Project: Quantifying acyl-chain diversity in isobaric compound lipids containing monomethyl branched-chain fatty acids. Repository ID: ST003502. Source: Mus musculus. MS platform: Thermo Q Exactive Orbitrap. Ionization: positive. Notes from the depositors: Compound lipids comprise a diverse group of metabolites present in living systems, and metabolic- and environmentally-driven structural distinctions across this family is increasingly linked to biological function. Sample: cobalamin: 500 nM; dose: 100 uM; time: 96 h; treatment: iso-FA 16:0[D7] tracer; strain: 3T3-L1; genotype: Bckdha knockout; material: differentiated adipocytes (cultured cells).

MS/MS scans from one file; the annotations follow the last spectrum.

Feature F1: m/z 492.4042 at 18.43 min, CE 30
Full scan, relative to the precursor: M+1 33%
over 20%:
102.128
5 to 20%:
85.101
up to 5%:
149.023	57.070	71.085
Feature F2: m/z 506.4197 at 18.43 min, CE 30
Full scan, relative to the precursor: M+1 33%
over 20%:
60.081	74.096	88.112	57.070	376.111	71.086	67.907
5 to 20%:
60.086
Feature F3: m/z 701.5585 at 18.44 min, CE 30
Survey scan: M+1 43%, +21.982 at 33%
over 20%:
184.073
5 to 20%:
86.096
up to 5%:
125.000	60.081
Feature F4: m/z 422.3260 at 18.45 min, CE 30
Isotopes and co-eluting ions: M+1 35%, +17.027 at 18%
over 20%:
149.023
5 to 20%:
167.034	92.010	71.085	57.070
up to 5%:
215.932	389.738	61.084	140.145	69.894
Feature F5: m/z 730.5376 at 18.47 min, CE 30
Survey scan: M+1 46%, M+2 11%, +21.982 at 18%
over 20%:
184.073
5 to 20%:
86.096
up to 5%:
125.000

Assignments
F1 (492.4042): Best ion formula, uncertain: C30H54NO4+. Estimated probability 0.81.
Fragment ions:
- 85.101 C6H13+
F2 (506.4197): Best ion formula, uncertain: C31H56NO4+. Estimated probability 0.69.
Fragment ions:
- 71.086 C5H11+
- 57.070 C4H9+
F3 (701.5585): sphingomyelin; SM 34:2;O2; C39H77N2O6P; [M+H]+.
Fragment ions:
- 184.073 C5H15NO4P+
- 125.000 C2H6O4P+
- 86.096 C5H12N+
F4 (422.3260): Ion C25H44NO4+, likely [M+NH4]+ of C25H40O4; structure open. Estimated probability 0.92.
Fragment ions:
- 167.034 C8H7O4+
- 149.023 C8H5O3+
- 71.085 C5H11+
- 57.070 C4H9+
F5 (730.5376): Ion formula C40H77NO8P+; adduct and structure open. Estimated probability 1.00.
Fragment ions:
- 184.073 C5H15NO4P+
- 86.096 C5H12N+
